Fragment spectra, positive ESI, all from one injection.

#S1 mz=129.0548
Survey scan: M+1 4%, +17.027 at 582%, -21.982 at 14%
# abundant (25-100%)
129.0548 [precursor]; 114.0315
# less abundant (5-25%)
73.0653 [C4H9O+]; 69.0341 [C4H5O+]
# low abundance (0-5%)
101.0600 [C5H9O2+]; 97.0289; 87.0638; 87.0441; 86.0605; 86.0369; 83.0495; 71.0137; 68.0262; 59.0497; 58.0418; 58.0055; 57.0340 [C3H5O+]; 55.9350; 53.0392 [C4H5+]
Result: The ion is C6H9O3+. RT = 0.7 min Collision energy 57.

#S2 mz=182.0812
# abundant (25-100%)
182.0809 [precursor]; 164.0707 [C9H10NO2+]; 136.0758 [C8H10NO+]
# less abundant (5-25%)
138.0551 [C7H8NO2+]; 125.0547; 124.0505; 112.9668; 110.0603 [C6H8NO+]; 108.0447 [C6H6NO+]; 93.0576 [C6H7N+•]; 55.9459
# low abundance (0-5%)
158.9724; 146.0608 [C9H8NO+]; 143.0654; 142.0621; 140.9617; 139.0704; 135.9563; 134.0605 [C8H8NO+]; 130.9776; 126.0550 [C6H8NO2+]; 123.0688; 122.0606 [C7H8NO+]; 117.9460; 108.0815 [C7H10N+]; 96.9727; 94.0654 [C6H8N+]; 92.0502 [C6H6N+]; 91.0546 [C7H7+]; 82.0658 [C5H8N+]; 80.0500 [C5H6N+]; 69.0453; 67.0295; 65.0393 [C5H5+]; 54.9382; 53.0393 [C4H5+]
Result: The ion is C9H12NO3+. RT = 0.6 min Collision energy 57.

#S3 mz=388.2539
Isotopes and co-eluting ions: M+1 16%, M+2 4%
# abundant (25-100%)
371.2275 [C16H35O9+]; 177.1120 [C8H17O4+]; 133.0859 [C6H13O3+]; 89.0601 [C4H9O2+]
# less abundant (5-25%)
327.1992; 283.1742
# low abundance (0-5%)
239.1501 [C10H23O6+]; 221.1383; 214.0145; 184.1060; 108.0683
Result: [M+NH4]+ of C16H34O9: Octaethylene glycol, OCCOCCOCCOCCOCCOCCOCCOCCO. Class: Organooxygen compounds. RT = 0.6 min Collision energy 57.
Possible structures for C16H34O9 [M+NH4]+ (probability): 92% Octaethylene glycol, OCCOCCOCCOCCOCCOCCOCCOCCO; 8% something else

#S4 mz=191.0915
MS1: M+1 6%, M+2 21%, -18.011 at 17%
# abundant (25-100%)
103.0392 [C4H7O3+]; 87.0445 [C4H7O2+]
# less abundant (5-25%)
176.0590; 145.1011; 131.0860; 131.0605; 122.9648; 95.0494 [C6H7O+]; 91.0546 [C7H7+]; 89.0601 [C4H9O2+]; 79.0546 [C6H7+]; 59.0496 [C3H7O+]
# low abundance (0-5%)
173.0959; 162.1041; 147.0662; 133.0651; 132.0684; 123.9722; 123.0804; 120.0483; 115.0547; 109.0653; 105.0701; 101.0236 [C4H5O3+]; 99.0444 [C5H7O2+]; 93.0701; 85.0287 [C4H5O2+]; 81.0703; 81.0342; 73.0286 [C3H5O2+]; 67.0548; 64.9358; 63.9279; 61.0290; 57.0340
Result: The ion is C8H15O5+. RT = 0.5 min Collision energy 57.

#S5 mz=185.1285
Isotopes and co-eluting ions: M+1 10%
# abundant (25-100%)
126.0915 [C7H12NO+]; 98.0604 [C5H8NO+]
# less abundant (5-25%)
185.1283 [precursor]; 170.0798; 143.1180 [C7H15N2O+]; 125.1075 [C7H13N2+]; 116.9720; 100.0761 [C5H10NO+]; 70.0656 [C4H8N+]; 69.0340 [C4H5O+]
# low abundance (0-5%)
161.9692; 132.9670; 117.9800; 115.9643; 114.9566; 84.0562; 75.9460; 68.0500; 58.9432; 57.9354
Result: The ion is C9H17N2O2+. Class: Pyrrolidines. RT = 0.7 min Collision energy 57.

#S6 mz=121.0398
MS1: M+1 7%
# abundant (25-100%)
121.0398 [precursor]; 93.0451 [C5H5N2+]
# less abundant (5-25%)
66.0344 [C4H4N+]
Result: The ion is C6H5N2O+. RT = 0.6 min Collision energy 57.
Possible structures for C6H6N2O2 [M+H-H2O]+ (probability): 30% Urocanic acid, O=C(O)C=Cc1cnc[nH]1; 70% something else

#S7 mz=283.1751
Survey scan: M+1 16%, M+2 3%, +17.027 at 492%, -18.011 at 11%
# abundant (25-100%)
133.0861 [C6H13O3+]; 89.0601 [C4H9O2+]
# less abundant (5-25%)
283.1751 [precursor]; 177.1122 [C8H17O4+]
# low abundance (0-5%)
239.1491 [C10H23O6+]; 195.1229 [C8H19O5+]; 151.0965 [C6H15O4+]; 107.0705; 87.0446 [C4H7O2+]
Result: Neutral formula C12H26O7 ([M+H]+); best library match Hexaethylene glycol, SMILES OCCOCCOCCOCCOCCOCCO. RT = 0.6 min Collision energy 57.

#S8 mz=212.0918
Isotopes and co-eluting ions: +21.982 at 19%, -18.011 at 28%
# abundant (25-100%)
212.0920 [precursor]; 96.0447 [C5H6NO+]
# less abundant (5-25%)
71.0496 [C4H7O+]; 68.0500 [C4H6N+]
# low abundance (0-5%)
194.1164; 194.0819; 166.0864; 152.0701; 148.0760; 141.0004; 119.0605; 99.0444; 95.0495; 94.0656; 53.0391
Result: Tentative composition C10H14NO4+. RT = 0.7 min Collision energy 57.

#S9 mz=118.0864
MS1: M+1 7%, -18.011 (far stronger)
# abundant (25-100%)
76.0762 [C3H10NO+]; 58.0657 [C3H8N+]
# less abundant (5-25%)
118.0865 [precursor]; 100.0760 [C5H10NO+]; 95.0497
# low abundance (0-5%)
105.0449; 77.9980; 53.0392
Result: The ion is C5H12NO2+. Class: Carboxylic acids and derivatives. RT = 0.6 min Collision energy 57.

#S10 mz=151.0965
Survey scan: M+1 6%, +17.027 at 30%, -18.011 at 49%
# abundant (25-100%)
89.0601 [C4H9O2+]
# low abundance (0-5%)
151.0967 [precursor]; 133.0862; 107.0705; 69.0704; 65.0062
Result: The ion is C6H15O4+. Class: Organooxygen compounds. RT = 0.6 min Collision energy 57.

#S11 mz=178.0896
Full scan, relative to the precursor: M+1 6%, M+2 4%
# abundant (25-100%)
114.0916 [C6H12NO+]
# less abundant (5-25%)
178.0857; 108.0481 [C3H10NOS+]; 90.0376 [C3H8NS+]
# low abundance (0-5%)
160.0788; 96.0812; 88.0218; 71.0498
Result: The ion is C7H16NO2S+. RT = 0.6 min Collision energy 57.

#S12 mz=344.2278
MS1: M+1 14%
# abundant (25-100%)
327.2014 [C14H31O8+]; 177.1122 [C8H17O4+]; 133.0860 [C6H13O3+]; 89.0601 [C4H9O2+]
# less abundant (5-25%)
283.1754 [C12H27O7+]; 239.1468; 221.1389
# low abundance (0-5%)
344.2274 [precursor]; 324.6751; 275.0576; 195.1228; 107.0707; 104.9126; 91.0546; 87.0445; 72.9376; 67.0475
Result: [M+NH4]+ of C14H30O8: heptaethylene glycol, OCCOCCOCCOCCOCCOCCOCCO. Class: Organooxygen compounds. RT = 0.6 min Collision energy 57.
Possible structures for C14H30O8 [M+NH4]+ (probability): 95% heptaethylene glycol, OCCOCCOCCOCCOCCOCCOCCO; 5% something else

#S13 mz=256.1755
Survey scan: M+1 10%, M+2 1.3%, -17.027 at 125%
# abundant (25-100%)
239.1489 [C10H23O6+]; 133.0860 [C6H13O3+]; 89.0601 [C4H9O2+]
# less abundant (5-25%)
177.1118 [C8H17O4+]
# low abundance (0-5%)
239.1770; 239.1278; 233.0118; 223.8568; 221.1380; 195.1234; 188.7743; 180.8085; 151.0961; 68.0447
Result: [M+NH4]+ of C10H22O6: pentaethylene glycol, OCCOCCOCCOCCOCCO. Class: Organooxygen compounds. RT = 0.6 min Collision energy 57.
Possible structures for C10H22O6 [M+NH4]+ (probability): 91% pentaethylene glycol, OCCOCCOCCOCCOCCO; 9% something else

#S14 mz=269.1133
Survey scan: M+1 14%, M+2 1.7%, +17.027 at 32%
# abundant (25-100%)
269.1133 [precursor]; 211.1078 [C10H15N2O3+]; 56.0501 [C3H6N+]
# less abundant (5-25%)
197.0922 [C9H13N2O3+]; 183.1130 [C9H15N2O2+]; 142.0863 [C7H12NO2+]; 139.0866 [C7H11N2O+]; 114.0553 [C5H8NO2+]; 86.0605 [C4H8NO+]; 82.0656 [C5H8N+]
# low abundance (0-5%)
241.1182; 223.1078; 193.0975; 185.0924; 169.0972 [C8H13N2O2+]; 151.0866; 140.0706 [C7H10NO2+]; 128.0711 [C6H10NO2+]; 127.0868; 123.0917; 122.0601; 112.0758; 111.0920 [C6H11N2+]; 100.0762; 94.0655; 86.0240; 84.0811; 83.0733; 70.0656; 68.0500 [C4H6N+]; 58.0657 [C3H8N+]
Result: Tentative composition C12H17N2O5+. RT = 0.6 min Collision energy 57.

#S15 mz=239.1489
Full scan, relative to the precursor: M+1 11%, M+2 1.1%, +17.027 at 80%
# abundant (25-100%)
133.0861 [C6H13O3+]; 89.0601 [C4H9O2+]
# less abundant (5-25%)
239.1490 [precursor]; 177.1123 [C8H17O4+]; 151.0966 [C6H15O4+]
# low abundance (0-5%)
195.1228 [C8H19O5+]; 134.0966; 107.0706; 87.0446
Result: The ion is C10H23O6+. Class: Organooxygen compounds. Possibly an in-source product of S13. RT = 0.6 min Collision energy 57.

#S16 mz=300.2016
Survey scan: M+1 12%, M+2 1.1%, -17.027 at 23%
# abundant (25-100%)
283.1750 [C12H27O7+]; 133.0860 [C6H13O3+]; 89.0601 [C4H9O2+]
# less abundant (5-25%)
177.1120
# low abundance (0-5%)
239.1491 [C10H23O6+]; 221.1395; 195.1234 [C8H19O5+]; 115.0556; 107.0708; 87.0444
Result: [M+NH4]+ of C12H26O7: Hexaethylene glycol, OCCOCCOCCOCCOCCOCCO. Class: Organooxygen compounds. RT = 0.6 min Collision energy 57.
Possible structures for C12H26O7 [M+NH4]+ (probability): 94% Hexaethylene glycol, OCCOCCOCCOCCOCCOCCO; 6% something else

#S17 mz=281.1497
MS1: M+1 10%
# abundant (25-100%)
253.1548 [C13H21N2O3+]; 239.1391 [C12H19N2O3+]; 176.1071 [C11H14NO+]; 148.1122 [C10H14N+]; 134.0966 [C9H12N+]
# less abundant (5-25%)
281.1502 [precursor]; 263.1393 [C14H19N2O3+]; 221.1290 [C12H17N2O2+]; 197.1283 [C10H17N2O2+]; 175.1228 [C11H15N2+]; 94.0655 [C6H8N+]; 84.0813 [C5H10N+]; 82.0653 [C5H8N+]; 80.0500 [C5H6N+]; 67.0548 [C5H7+]
# low abundance (0-5%)
237.0683; 211.1443 [C11H19N2O2+]; 193.1338 [C11H17N2O+]; 146.0973; 133.0886; 132.0809 [C9H10N+]; 130.0863 [C6H12NO2+]; 129.0698; 119.0732; 118.0657; 115.0542; 106.0656 [C7H8N+]; 105.0698; 96.0817; 91.0546 [C7H7+]; 79.0547; 72.9375; 65.0392; 56.0501; 55.9350; 55.0549
Result: Ion C14H21N2O4+, likely [M+H]+ of C14H20N2O4; structure open. Class: Carboxylic acids and derivatives. RT = 0.7 min Collision energy 57.
Possible structures for C14H20N2O4 [M+H]+ (probability): 14% CC(=O)NC(CCCCn1c(C)ccc1C=O)C(=O)O (in silico); 9% CC(=O)NC1C=CC(CCC(NC(C)=O)C(=O)O)C=C1; 4% CC(=O)NC(CCCCn1cccc1C(C)=O)C(=O)O (in silico); 73% something else

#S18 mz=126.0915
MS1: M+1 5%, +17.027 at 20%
# abundant (25-100%)
126.0915 [precursor]; 98.0604 [C5H8NO+]
# less abundant (5-25%)
108.0448; 70.0657 [C4H8N+]; 69.0340 [C4H5O+]
# low abundance (0-5%)
102.9566; 85.0482; 84.0448; 80.0498; 68.0502; 57.9354
Result: The ion is C7H12NO+. Possibly formed in the source. RT = 0.7 min Collision energy 57.

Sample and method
Mass spectrometer: Thermo Q Exactive HF hybrid Orbitrap
Material: bacterial growth medium
Medium: Brain Heart Infusion
Run type: medium control
Run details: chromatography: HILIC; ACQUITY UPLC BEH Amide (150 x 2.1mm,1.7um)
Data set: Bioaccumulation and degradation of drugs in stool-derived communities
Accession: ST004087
